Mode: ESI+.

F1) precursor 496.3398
86.095; 3 / 104.107; 52 C5H14NO+ / 125.000; 7 C2H6O4P+ / 184.074; 99 C5H15NO4P+ / 185.078; 4 / 251.065; 4 / 265.084; 3 / 267.099; 2 / 311.261; 4 / 313.274; 3 / 337.271; 2 / 478.329; 9 C24H49NO6P+ (H2O lost) / 479.336; 4 / 496.340; 100 C24H51NO7P+ precursor
Result: Lipid: LPC 16:0 (C24H50NO7P, [M+H]+). Retention time: 434 s.

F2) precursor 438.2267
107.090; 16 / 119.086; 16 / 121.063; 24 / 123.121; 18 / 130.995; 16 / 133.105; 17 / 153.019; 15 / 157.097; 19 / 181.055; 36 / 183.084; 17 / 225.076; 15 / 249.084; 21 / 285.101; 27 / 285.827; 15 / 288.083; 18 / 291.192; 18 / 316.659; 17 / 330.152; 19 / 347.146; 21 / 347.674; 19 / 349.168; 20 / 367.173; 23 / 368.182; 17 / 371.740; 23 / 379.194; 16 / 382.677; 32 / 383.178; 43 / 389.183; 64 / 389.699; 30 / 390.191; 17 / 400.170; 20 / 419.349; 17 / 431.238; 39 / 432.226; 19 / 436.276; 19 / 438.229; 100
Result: Not annotated. Retention time: 475 s.

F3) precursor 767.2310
176.118; 3 / 223.098; 2 / 271.098; 3 / 323.152; 4 / 355.149; 5 C28H19+ / 365.061; 21 / 366.069; 3 / 380.084; 8 / 381.090; 3 / 395.110; 100 / 396.119; 20 / 397.130; 3 / 398.122; 2 / 437.152; 3 / 437.195; 12 / 441.108; 4 / 593.259; 3 / 607.711; 2 / 765.403; 2
Result: Ion formula C40H40NaO14+; adduct and structure open. Confidence 1.00. Retention time: 340 s.

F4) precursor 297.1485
79.053; 5 C6H7+ / 81.070; 5 C6H9+ / 91.054; 4 C7H7+ / 93.070; 40 C7H9+ / 95.085; 3 / 107.085; 43 C8H11+ / 108.088; 2 / 109.101; 7 C8H13+ / 119.049; 3 / 119.085; 3 / 121.101; 4 / 123.116; 3 / 135.117; 88 C10H15+ / 136.121; 10 / 147.044; 8 C9H7O2+ / 163.039; 100 C9H7O3+ / 164.042; 9 / 171.044; 5 C11H7O2+ / 173.061; 3 / 175.039; 50 C10H7O3+ / 176.043; 5 / 187.038; 5 C11H7O3+ / 189.055; 15 C11H9O3+ / 199.039; 23 C12H7O3+ (C7H14 lost) / 200.040; 3 / 201.055; 11 C12H9O3+ (C7H12 lost) / 202.057; 3 / 203.072; 3 / 213.054; 23 C13H9O3+ (C6H12 lost) / 215.070; 5 C13H11O3+ (C6H10 lost) / 217.087; 3 / 227.070; 7 C14H11O3+ (C5H10 lost) / 241.085; 6 C15H13O3+ (C4H8 lost) / 255.101; 5 C16H15O3+ (C3H6 lost) / 280.263; 7 / 297.149; 23 C19H21O3+ precursor
Result: Ion formula C19H21O3+; adduct and structure open. Class: Prenol lipids. Confidence 1.00. Retention time: 364 s.

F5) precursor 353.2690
79.055; 12 C6H7+ / 81.069; 22 C6H9+ / 82.074; 5 / 93.069; 12 C7H9+ / 95.086; 39 C7H11+ / 105.072; 6 / 107.086; 16 C8H11+ / 109.100; 20 C8H13+ / 119.087; 4 / 121.101; 26 C9H13+ / 123.081; 5 C8H11O+ / 123.116; 23 C9H15+ / 125.097; 6 C8H13O+ / 131.087; 14 / 133.101; 11 C10H13+ / 135.116; 24 C10H15+ / 137.131; 15 / 145.102; 5 C11H13+ / 147.119; 18 / 149.133; 20 C11H17+ / 159.118; 6 / 161.133; 17 C12H17+ / 163.145; 6 / 165.128; 6 / 173.133; 17 C13H17+ / 177.164; 5 C13H21+ / 187.149; 10 / 243.208; 23 / 244.213; 5 / 261.223; 100 C18H29O+ (C3H8O3 lost) / 262.228; 20 / 263.234; 7 / 279.229; 13 / 335.259; 33 C21H35O3+ (H2O lost) / 351.151; 4 / 353.270; 58 C21H37O4+ precursor
Result: Ion C21H37O4+, likely [M+H]+ of C21H36O4; structure open. Confidence 0.99. Retention time: 482 s.

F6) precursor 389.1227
163.074; 1 / 165.053; 1 / 169.010; 1 / 189.054; 1 / 197.008; 6 C8H5O6+ / 215.017; 1 C8H7O7+ / 227.060; 1 / 244.072; 1 / 274.134; 1 / 285.072; 1 / 288.061; 1 / 315.048; 2 / 316.060; 3 / 326.035; 1 / 328.094; 2 / 330.068; 1 / 331.081; 2 C17H15O7+ (C3H6O lost) / 332.086; 1 / 341.066; 15 C18H13O7+ (C2H8O lost) / 342.069; 5 / 343.042; 2 / 343.076; 2 / 344.053; 3 / 344.098; 1 / 345.104; 1 / 356.091; 3 / 357.089; 1 / 359.076; 41 C18H15O8+ (C2H6 lost) / 360.078; 9 / 362.082; 1 / 373.091; 3 C19H17O8+ (CH4 lost) / 374.100; 6 C19H18O8+• / 375.105; 1 / 389.123; 100 C20H21O8+ precursor
Result: C20H20O8, [M+H]+: 5-Demethylnobiletin or an isomer (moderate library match). COc1ccc(-c2cc(=O)c3c(O)c(OC)c(OC)c(OC)c3o2)cc1OC. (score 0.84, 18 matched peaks). Retention time: 355 s.

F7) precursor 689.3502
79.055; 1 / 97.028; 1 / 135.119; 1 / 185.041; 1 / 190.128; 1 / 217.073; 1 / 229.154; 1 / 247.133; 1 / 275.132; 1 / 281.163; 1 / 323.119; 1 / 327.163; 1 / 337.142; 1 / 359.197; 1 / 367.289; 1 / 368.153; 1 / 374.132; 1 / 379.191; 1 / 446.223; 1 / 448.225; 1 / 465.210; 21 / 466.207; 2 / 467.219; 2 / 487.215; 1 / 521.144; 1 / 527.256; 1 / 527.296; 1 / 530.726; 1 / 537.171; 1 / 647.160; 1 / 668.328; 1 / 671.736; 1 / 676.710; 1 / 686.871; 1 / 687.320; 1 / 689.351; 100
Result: No annotation. Retention time: 393 s.

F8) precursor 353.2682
81.069; 10 C6H9+ / 91.054; 2 / 93.069; 5 C7H9+ / 95.086; 12 C7H11+ / 105.071; 2 / 107.085; 4 / 109.101; 10 C8H13+ / 119.085; 3 / 121.101; 9 C9H13+ / 123.116; 9 C9H15+ / 131.085; 6 C10H11+ / 133.101; 5 C10H13+ / 135.117; 8 C10H15+ / 137.132; 5 C10H17+ / 145.102; 5 C11H13+ / 147.118; 4 / 149.132; 10 C11H17+ / 159.117; 4 C12H15+ / 161.133; 2 / 163.149; 9 C12H19+ / 173.131; 6 C13H17+ / 175.149; 2 / 177.162; 3 / 187.147; 8 C14H19+ / 203.031; 2 / 233.229; 4 / 243.212; 21 C18H27+ / 244.216; 4 / 261.221; 100 C18H29O+ (C3H8O3 lost) / 262.225; 14 / 263.235; 2 / 279.232; 3 / 335.260; 12 / 353.269; 73 C21H37O4+ precursor
Result: Ion formula C21H37O4+; adduct and structure open. Confidence 1.00. Retention time: 379 s.

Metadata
Organism: Citrus sinensis
MS platform: maXis 4G
Preparation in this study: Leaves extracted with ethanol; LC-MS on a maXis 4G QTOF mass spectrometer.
Extract: ethanol
Material: leaf
Method: maXis 4G LC-MS
Data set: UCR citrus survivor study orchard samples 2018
